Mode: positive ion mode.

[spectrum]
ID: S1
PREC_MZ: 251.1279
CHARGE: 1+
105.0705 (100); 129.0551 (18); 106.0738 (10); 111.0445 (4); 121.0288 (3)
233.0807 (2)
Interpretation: Likely formula C14H18O4 ([M+H]+, ion C14H19O4+). Estimated probability 0.99. Retention time: 491 s.
Peak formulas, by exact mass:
- 105.0705: C8H9+
- 111.0445: C6H7O2+
- 129.0551: C6H9O3+
Ranked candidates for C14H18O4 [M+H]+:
- 6-oxo-6-(2-phenylethoxy)hexanoic acid, O=C(O)CCCCC(=O)OCCc1ccccc1 (in silico) (0.10)
- phenethyl 5-hydroxy-4-oxohexanoate, CC(O)C(=O)CCC(=O)OCCc1ccccc1 (0.06)
- something else (0.84)

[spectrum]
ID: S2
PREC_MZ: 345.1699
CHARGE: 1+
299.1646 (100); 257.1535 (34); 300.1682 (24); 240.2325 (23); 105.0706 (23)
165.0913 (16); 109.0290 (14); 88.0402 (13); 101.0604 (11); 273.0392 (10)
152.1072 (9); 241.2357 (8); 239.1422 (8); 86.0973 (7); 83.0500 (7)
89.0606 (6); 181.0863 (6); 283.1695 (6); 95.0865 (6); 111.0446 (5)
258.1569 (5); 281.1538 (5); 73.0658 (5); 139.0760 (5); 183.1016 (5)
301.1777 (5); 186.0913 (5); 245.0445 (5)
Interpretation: Likely formula C20H24O5 ([M+H]+, ion C20H25O5+). Estimated probability 0.91. Retention time: 496 s.
Peak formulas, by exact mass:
- 73.0658: C4H9O+
- 83.0500: C5H7O+
- 95.0865: C7H11+
- 101.0604: C5H9O2+
- 105.0706: C8H9+
- 109.0290: C6H5O2+
- 111.0446: C6H7O2+
- 139.0760: C8H11O2+
- 165.0913: C10H13O2+
- 181.0863: C10H13O3+
- 183.1016: C10H15O3+
- 245.0445: C13H9O5+
- 257.1535: C17H21O2+ loss of C3H4O3
- 281.1538: C19H21O2+ loss of CH2O2 + H2O
- 283.1695: C19H23O2+ loss of CH2O3
- 299.1646: C19H23O3+ loss of CH2O2

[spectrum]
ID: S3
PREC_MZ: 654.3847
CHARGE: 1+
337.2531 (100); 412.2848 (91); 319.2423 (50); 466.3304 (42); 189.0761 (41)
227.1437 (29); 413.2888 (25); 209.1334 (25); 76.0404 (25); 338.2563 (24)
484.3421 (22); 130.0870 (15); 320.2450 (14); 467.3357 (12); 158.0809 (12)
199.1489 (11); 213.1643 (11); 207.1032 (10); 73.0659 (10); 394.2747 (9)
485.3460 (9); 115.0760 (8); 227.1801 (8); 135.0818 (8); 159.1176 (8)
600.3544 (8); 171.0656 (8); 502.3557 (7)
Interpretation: Likely formula C34H55NO11 ([M+H]+, ion C34H56NO11+). Class: Steroids and steroid derivatives. Estimated probability 0.93. Retention time: 496 s.
Peak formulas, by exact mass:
- 73.0659: C4H9O+
- 76.0404: C2H6NO2+
- 115.0760: C6H11O2+
- 130.0870: C6H12NO2+
- 135.0818: C9H11O+
- 158.0809: C7H12NO3+
- 159.1176: C12H15+
- 171.0656: C8H11O4+
- 189.0761: C8H13O5+
- 199.1489: C15H19+
- 207.1032: C12H15O3+
- 209.1334: C16H17+
- 213.1643: C16H21+
- 227.1437: C16H19O+
- 227.1801: C17H23+
- 319.2423: C24H31+
- 337.2531: C24H33O+
- 412.2848: C26H38NO3+
- 466.3304: C27H46O6+•
- 484.3421: C30H46NO4+
- 502.3557: C30H48NO5+
- 600.3544: C34H50NO8+ loss of 3 H2O

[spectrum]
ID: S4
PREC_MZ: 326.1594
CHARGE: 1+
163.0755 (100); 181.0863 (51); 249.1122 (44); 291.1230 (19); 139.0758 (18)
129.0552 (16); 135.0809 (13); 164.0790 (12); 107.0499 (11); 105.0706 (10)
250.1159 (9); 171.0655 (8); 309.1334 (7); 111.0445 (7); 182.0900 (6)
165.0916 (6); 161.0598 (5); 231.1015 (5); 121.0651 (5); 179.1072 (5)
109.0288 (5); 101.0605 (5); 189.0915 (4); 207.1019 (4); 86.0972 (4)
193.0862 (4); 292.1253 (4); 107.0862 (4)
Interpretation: Likely formula C16H20O6 ([M+NH4]+, ion C16H24NO6+). Estimated probability 0.99. Retention time: 487 s.
Peak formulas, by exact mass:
- 101.0605: C5H9O2+
- 105.0706: C8H9+
- 107.0499: C7H7O+
- 109.0288: C6H5O2+
- 111.0445: C6H7O2+
- 121.0651: C8H9O+
- 129.0552: C6H9O3+
- 135.0809: C9H11O+
- 139.0758: C8H11O2+
- 161.0598: C10H9O2+
- 163.0755: C10H11O2+
- 165.0916: C10H13O2+
- 171.0655: C8H11O4+
- 179.1072: C11H15O2+
- 181.0863: C10H13O3+
- 189.0915: C12H13O2+
- 207.1019: C12H15O3+
- 231.1015: C14H15O3+ loss of C2H9NO3
- 249.1122: C14H17O4+ loss of C2H7NO2
- 291.1230: C16H19O5+ loss of H2O + NH3
- 309.1334: C16H21O6+ loss of NH3

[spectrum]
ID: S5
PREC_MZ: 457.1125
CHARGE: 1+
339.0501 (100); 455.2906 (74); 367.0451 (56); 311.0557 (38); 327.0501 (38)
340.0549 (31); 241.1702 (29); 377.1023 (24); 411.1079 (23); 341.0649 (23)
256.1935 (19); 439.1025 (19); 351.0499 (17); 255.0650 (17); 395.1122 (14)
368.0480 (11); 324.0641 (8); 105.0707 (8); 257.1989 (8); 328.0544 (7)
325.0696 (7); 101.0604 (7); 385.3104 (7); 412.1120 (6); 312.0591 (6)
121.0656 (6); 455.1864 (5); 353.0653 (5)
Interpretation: The ion is C23H21O10+. Estimated probability 0.99. Retention time: 487 s.
Peak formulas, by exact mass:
- 101.0604: C5H9O2+
- 105.0707: C8H9+
- 121.0656: C8H9O+
- 255.0650: C15H11O4+
- 311.0557: C17H11O6+
- 327.0501: C17H11O7+
- 339.0501: C18H11O7+
- 341.0649: C18H13O7+
- 351.0499: C19H11O7+
- 353.0653: C19H13O7+
- 367.0451: C19H11O8+ loss of C4H10O2
- 377.1023: C22H17O6+ loss of CH4O4
- 395.1122: C22H19O7+ loss of CH2O3
- 411.1079: C22H19O8+ loss of CH2O2
- 439.1025: C23H19O9+ loss of H2O

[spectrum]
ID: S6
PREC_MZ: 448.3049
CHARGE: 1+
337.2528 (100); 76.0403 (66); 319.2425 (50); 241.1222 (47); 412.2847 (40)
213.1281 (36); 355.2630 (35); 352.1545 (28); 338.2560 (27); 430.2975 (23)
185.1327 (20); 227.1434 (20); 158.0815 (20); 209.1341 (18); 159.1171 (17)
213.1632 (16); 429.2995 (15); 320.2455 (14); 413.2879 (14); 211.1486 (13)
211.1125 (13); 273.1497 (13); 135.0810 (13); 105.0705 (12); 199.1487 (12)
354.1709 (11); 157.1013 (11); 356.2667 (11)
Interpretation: The ion is C26H42NO5+. Estimated probability 1.00. Retention time: 488 s.
Peak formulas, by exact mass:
- 76.0403: C2H6NO2+
- 105.0705: C8H9+
- 135.0810: C9H11O+
- 157.1013: C12H13+
- 158.0815: C7H12NO3+
- 159.1171: C12H15+
- 185.1327: C14H17+
- 199.1487: C15H19+
- 209.1341: C16H17+
- 211.1125: C15H15O+
- 211.1486: C16H19+
- 213.1281: C15H17O+
- 227.1434: C16H19O+
- 241.1222: C16H17O2+
- 273.1497: C17H21O3+
- 319.2425: C24H31+
- 337.2528: C24H33O+
- 355.2630: C24H35O2+ loss of C2H7NO3
- 412.2847: C26H38NO3+ loss of 2 H2O
- 430.2975: C26H40NO4+ loss of H2O

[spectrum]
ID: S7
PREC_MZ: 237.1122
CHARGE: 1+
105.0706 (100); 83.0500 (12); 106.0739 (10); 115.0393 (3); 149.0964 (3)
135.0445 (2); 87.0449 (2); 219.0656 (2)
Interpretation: Likely formula C13H16O4 ([M+H]+, ion C13H17O4+). Estimated probability 0.98. Retention time: 496 s.
Peak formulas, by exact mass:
- 83.0500: C5H7O+
- 105.0706: C8H9+

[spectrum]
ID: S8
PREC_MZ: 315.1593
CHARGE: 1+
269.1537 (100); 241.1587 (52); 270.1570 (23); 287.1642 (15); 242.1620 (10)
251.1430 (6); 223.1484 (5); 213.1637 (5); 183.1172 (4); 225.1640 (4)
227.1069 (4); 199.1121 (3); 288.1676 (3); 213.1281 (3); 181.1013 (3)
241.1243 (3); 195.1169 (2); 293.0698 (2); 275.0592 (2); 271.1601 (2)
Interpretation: Likely formula C19H22O4 ([M+H]+, ion C19H23O4+). Estimated probability 0.88. Retention time: 499 s.
Peak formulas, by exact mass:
- 213.1637: C16H21+
- 223.1484: C17H19+ loss of C2H4O4
- 241.1587: C17H21O+ loss of C2H2O3
- 251.1430: C18H19O+ loss of CH2O2 + H2O
- 269.1537: C18H21O2+ loss of CH2O2
- 287.1642: C18H23O3+ loss of CO
Ranked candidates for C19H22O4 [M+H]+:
- C=C(C)C1OC(=O)C=C2C1=CC1OC(=O)C3(C)CCCC2(C)C13 (0.11)
- Gibberellin A120, C=C1CC23CC1CCC2C12C=CCC(C)(C(=O)O1)C2C3C(=O)O (0.04)
- something else (0.85)

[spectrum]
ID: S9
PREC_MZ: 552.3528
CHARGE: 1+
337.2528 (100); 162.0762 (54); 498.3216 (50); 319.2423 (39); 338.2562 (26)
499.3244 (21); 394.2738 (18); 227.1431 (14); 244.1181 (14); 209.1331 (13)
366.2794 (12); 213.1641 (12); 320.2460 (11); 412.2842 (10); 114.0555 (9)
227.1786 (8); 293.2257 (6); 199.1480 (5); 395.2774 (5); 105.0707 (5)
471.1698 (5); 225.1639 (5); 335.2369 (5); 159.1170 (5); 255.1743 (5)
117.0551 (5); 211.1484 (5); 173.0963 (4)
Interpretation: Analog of Asp-CA (CC(CCC(=O)NC(CC(=O)O)C(=O)O)C1CCC2C3C(O)CC4CC(O)CCC4(C)C3CC(O)C12C); mass difference +28.0313, +C2H4. (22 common, 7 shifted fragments) So [M+H]+ of C30H49NO8. The formula is firmer than the structure. Retention time: 487 s.
Peak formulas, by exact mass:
- 105.0707: C8H9+
- 159.1170: C12H15+
- 162.0762: C6H12NO4+
- 199.1480: C15H19+
- 209.1331: C16H17+
- 211.1484: C16H19+
- 213.1641: C16H21+
- 225.1639: C17H21+
- 227.1431: C16H19O+
- 244.1181: C11H18NO5+
- 255.1743: C18H23O+
- 293.2257: C22H29+
- 498.3216: C30H44NO5+ loss of 3 H2O

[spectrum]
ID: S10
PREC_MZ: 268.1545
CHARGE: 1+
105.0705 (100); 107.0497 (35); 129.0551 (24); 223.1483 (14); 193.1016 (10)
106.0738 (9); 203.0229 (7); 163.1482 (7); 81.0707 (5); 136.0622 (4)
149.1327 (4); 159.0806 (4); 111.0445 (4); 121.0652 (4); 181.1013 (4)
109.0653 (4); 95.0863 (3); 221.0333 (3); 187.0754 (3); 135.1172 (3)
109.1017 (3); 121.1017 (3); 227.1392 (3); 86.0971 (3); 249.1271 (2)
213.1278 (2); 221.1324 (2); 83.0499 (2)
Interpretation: Likely formula C14H18O4 ([M+NH4]+, ion C14H22NO4+). Estimated probability 0.99. Retention time: 492 s.
Peak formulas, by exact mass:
- 81.0707: C6H9+
- 105.0705: C8H9+
- 107.0497: C7H7O+
- 129.0551: C6H9O3+
- 163.1482: C12H19+

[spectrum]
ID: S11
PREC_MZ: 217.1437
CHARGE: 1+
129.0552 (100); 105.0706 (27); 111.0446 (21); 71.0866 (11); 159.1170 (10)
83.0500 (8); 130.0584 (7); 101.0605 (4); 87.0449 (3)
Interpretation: Likely formula C11H20O4 ([M+H]+, ion C11H21O4+). Estimated probability 0.95. Retention time: 498 s.
Peak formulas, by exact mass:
- 71.0866: C5H11+
- 83.0500: C5H7O+
- 105.0706: C8H9+
- 111.0446: C6H7O2+
- 129.0552: C6H9O3+ loss of C5H12O

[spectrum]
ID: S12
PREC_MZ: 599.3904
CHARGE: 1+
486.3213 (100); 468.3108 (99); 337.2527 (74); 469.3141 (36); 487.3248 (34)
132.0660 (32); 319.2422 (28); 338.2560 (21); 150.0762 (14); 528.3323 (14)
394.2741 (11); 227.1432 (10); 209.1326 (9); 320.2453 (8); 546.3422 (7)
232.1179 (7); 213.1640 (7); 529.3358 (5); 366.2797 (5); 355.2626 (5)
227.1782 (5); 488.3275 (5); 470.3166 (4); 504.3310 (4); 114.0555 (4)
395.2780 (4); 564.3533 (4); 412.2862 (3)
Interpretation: Likely formula C31H51NO9 ([M+NH4]+, ion C31H55N2O9+). Estimated probability 0.91. Retention time: 501 s.
Peak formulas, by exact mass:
- 132.0660: C5H10NO3+
- 150.0762: C5H12NO4+
- 209.1326: C16H17+
- 213.1640: C16H21+
- 227.1432: C16H19O+
- 232.1179: C10H18NO5+
- 319.2422: C24H31+
- 394.2741: C23H38O5+•
- 468.3108: C29H42NO4+
- 486.3213: C29H44NO5+
- 528.3323: C31H46NO6+ loss of H9NO3
- 546.3422: C31H48NO7+ loss of 2 H2O + NH3
Ranked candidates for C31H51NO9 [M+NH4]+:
- CC(=O)OC1CCC2(C)C(C1)CC(O)C1C2CC(O)C2(C)C(C(C)CCC(=O)NCC(=O)OCC(O)CO)CCC12 (in silico) (0.06)
- CC(=O)OC1CC2CC(O)CCC2(C)C2CC(O)C3(C)C(C(C)CCC(=O)NCC(=O)OCC(O)CO)CCC3C12 (in silico) (0.05)
- something else (0.89)

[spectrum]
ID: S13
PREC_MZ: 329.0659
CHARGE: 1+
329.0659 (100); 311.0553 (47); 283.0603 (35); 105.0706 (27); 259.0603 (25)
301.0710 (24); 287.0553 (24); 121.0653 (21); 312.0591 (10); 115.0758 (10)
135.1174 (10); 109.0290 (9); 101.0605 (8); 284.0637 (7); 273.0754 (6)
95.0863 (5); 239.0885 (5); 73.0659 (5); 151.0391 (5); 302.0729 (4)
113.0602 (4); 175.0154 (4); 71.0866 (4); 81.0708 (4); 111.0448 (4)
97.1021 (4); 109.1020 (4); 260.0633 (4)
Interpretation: Likely formula C17H12O7 ([M+H]+, ion C17H13O7+). Estimated probability 0.94. Retention time: 498 s.
Peak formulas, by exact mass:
- 109.0290: C6H5O2+
- 111.0448: C6H7O2+
- 151.0391: C8H7O3+
- 259.0603: C14H11O5+ loss of C3H2O2
- 273.0754: C15H13O5+ loss of C2O2
- 283.0603: C16H11O5+ loss of CH2O2
- 287.0553: C15H11O6+ loss of C2H2O
- 301.0710: C16H13O6+ loss of CO
- 311.0553: C17H11O6+ loss of H2O
- 329.0659: C17H13O7+ (precursor)
Ranked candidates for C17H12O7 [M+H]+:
- Aflatoxin Q1, COc1cc2c(c3oc(=O)c4c(c13)C(O)CC4=O)C1C=COC1O2 (0.13)
- Aflatoxin M1, COc1cc2c(c3oc(=O)c4c(c13)CCC4=O)C1(O)C=COC1O2 (0.07)
- something else (0.80)

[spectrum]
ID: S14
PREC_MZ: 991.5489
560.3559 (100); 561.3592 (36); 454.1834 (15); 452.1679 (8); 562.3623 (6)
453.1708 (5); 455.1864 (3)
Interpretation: Not annotated. Retention time: 486 s.

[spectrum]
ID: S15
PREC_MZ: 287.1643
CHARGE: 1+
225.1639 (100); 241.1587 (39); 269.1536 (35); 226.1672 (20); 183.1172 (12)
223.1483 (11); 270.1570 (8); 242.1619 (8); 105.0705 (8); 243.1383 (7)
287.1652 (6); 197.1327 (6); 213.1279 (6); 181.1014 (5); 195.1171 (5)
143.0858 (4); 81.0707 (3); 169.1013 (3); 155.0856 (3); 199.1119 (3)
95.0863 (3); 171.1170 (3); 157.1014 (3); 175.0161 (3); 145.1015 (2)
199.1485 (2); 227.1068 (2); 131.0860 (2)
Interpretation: The ion is C18H23O3+. Estimated probability 0.99. Retention time: 499 s.
Peak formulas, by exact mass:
- 105.0705: C8H9+
- 143.0858: C11H11+
- 181.1014: C14H13+
- 183.1172: C14H15+
- 195.1171: C15H15+ loss of C3H8O3
- 197.1327: C15H17+ loss of C3H6O3
- 213.1279: C15H17O+ loss of C3H6O2
- 223.1483: C17H19+ loss of CH2O2 + H2O
- 225.1639: C17H21+ loss of CH2O3
- 241.1587: C17H21O+ loss of CH2O2
- 243.1383: C16H19O2+ loss of C2H4O
- 269.1536: C18H21O2+ loss of H2O
- 287.1652: C18H23O3+ (precursor)

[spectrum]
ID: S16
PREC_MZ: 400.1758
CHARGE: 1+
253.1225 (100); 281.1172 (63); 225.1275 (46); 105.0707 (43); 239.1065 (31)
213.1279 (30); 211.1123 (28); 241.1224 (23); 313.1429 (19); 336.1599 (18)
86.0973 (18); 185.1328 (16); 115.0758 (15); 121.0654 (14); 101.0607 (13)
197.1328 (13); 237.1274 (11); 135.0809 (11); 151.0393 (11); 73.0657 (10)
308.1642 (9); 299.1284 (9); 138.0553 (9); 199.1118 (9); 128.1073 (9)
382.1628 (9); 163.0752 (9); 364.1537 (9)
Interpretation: Likely formula C22H25NO6 ([M+H]+, ion C22H26NO6+). Estimated probability 0.83. Retention time: 495 s.
Peak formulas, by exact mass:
- 73.0657: C4H9O+
- 86.0973: C5H12N+
- 101.0607: C5H9O2+
- 105.0707: C8H9+
- 115.0758: C6H11O2+
- 121.0654: C8H9O+
- 128.1073: C7H14NO+
- 135.0809: C9H11O+
- 138.0553: C7H8NO2+
- 151.0393: C8H7O3+
- 163.0752: C10H11O2+
- 185.1328: C14H17+
- 197.1328: C15H17+
- 199.1118: C14H15O+
- 211.1123: C15H15O+
- 213.1279: C15H17O+
- 225.1275: C16H17O+
- 237.1274: C17H17O+
- 239.1065: C16H15O2+
- 241.1224: C16H17O2+
- 253.1225: C17H17O2+
- 281.1172: C18H17O3+
- 299.1284: C18H19O4+
- 308.1642: C20H22NO2+ loss of C2H4O4
- 313.1429: C19H21O4+ loss of C3H5NO2
- 336.1599: C21H22NO3+ loss of CH2O2 + H2O
- 364.1537: C22H22NO4+ loss of 2 H2O

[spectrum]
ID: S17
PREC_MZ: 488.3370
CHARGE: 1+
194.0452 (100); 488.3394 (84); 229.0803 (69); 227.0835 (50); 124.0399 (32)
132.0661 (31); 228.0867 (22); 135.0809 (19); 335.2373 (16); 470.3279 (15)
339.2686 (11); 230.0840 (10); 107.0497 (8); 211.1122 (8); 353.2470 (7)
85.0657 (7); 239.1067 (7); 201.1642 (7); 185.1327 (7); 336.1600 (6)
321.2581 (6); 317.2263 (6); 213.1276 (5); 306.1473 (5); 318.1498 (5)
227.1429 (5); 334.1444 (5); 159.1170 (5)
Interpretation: The ion is C29H46NO5+. This ion alone may not settle the call. Estimated probability 0.94. Retention time: 495 s.
Peak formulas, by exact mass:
- 85.0657: C5H9O+
- 107.0497: C7H7O+
- 124.0399: C6H6NO2+
- 132.0661: C5H10NO3+
- 135.0809: C9H11O+
- 159.1170: C12H15+
- 185.1327: C14H17+
- 194.0452: C9H8NO4+
- 201.1642: C15H21+
- 211.1122: C15H15O+
- 213.1276: C15H17O+
- 227.1429: C16H19O+
- 239.1067: C16H15O2+
- 321.2581: C24H33+
- 339.2686: C24H35O+
- 353.2470: C24H33O2+
- 470.3279: C29H44NO4+ loss of H2O
- 488.3394: C29H46NO5+ (precursor)

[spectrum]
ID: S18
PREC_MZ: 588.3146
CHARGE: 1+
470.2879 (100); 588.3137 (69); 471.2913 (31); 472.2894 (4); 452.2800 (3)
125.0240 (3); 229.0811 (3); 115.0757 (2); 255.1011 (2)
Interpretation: Likely formula C30H47NO9 ([M+Na]+, ion C30H47NNaO9+). Estimated probability 0.99. Retention time: 499 s.
Peak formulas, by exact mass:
- 470.2879: C26H41NNaO5+
- 588.3137: C30H47NNaO9+ (precursor)
Ranked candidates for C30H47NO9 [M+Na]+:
- CC(CCC(=O)NCC(=O)O)C1CCC2C3C(O)CC4CC(OC(=O)CCC(=O)O)CCC4(C)C3CC(O)C12C (0.43)
- something else (0.57)

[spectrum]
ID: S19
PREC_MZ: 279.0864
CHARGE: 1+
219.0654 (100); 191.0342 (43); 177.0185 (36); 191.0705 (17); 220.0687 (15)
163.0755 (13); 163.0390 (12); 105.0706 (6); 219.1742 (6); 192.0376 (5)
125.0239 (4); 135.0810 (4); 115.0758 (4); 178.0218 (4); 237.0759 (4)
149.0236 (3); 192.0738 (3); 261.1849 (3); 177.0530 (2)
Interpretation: Likely formula C14H14O6 ([M+H]+, ion C14H15O6+). Estimated probability 0.99. Retention time: 494 s.
Peak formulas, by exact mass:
- 105.0706: C8H9+
- 115.0758: C6H11O2+
- 125.0239: C6H5O3+
- 135.0810: C9H11O+
- 163.0390: C9H7O3+
- 163.0755: C10H11O2+
- 177.0185: C9H5O4+
- 191.0342: C10H7O4+ loss of C4H8O2
- 191.0705: C11H11O3+ loss of C3H4O3
- 219.0654: C12H11O4+ loss of C2H4O2

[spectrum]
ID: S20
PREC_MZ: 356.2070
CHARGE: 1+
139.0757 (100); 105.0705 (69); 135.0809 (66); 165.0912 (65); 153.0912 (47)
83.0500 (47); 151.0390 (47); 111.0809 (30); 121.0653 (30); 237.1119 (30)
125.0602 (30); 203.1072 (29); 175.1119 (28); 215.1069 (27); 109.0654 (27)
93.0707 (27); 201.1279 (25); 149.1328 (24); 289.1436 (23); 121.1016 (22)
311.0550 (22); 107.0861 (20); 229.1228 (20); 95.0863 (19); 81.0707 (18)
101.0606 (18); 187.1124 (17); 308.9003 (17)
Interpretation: Likely formula C18H26O6 ([M+NH4]+, ion C18H30NO6+). Estimated probability 0.95. Retention time: 493 s.
Peak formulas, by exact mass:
- 81.0707: C6H9+
- 83.0500: C5H7O+
- 93.0707: C7H9+
- 95.0863: C7H11+
- 101.0606: C5H9O2+
- 105.0705: C8H9+
- 107.0861: C8H11+
- 109.0654: C7H9O+
- 111.0809: C7H11O+
- 121.0653: C8H9O+
- 121.1016: C9H13+
- 125.0602: C7H9O2+
- 135.0809: C9H11O+
- 139.0757: C8H11O2+
- 149.1328: C11H17+
- 151.0390: C8H7O3+
- 153.0912: C9H13O2+
- 165.0912: C10H13O2+
- 175.1119: C12H15O+
- 187.1124: C13H15O+
- 229.1228: C15H17O2+
- 237.1119: C13H17O4+
- 289.1436: C17H21O4+ loss of CH9NO2

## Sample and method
Source: Fusarium fujikuroi
MS platform: Q Exactive
Medium: low-nitrogen ICI medium (6 mM NH4NO3)
Treatment: unconditioned medium control
Material: culture extract
Study: Fusarium
Accession: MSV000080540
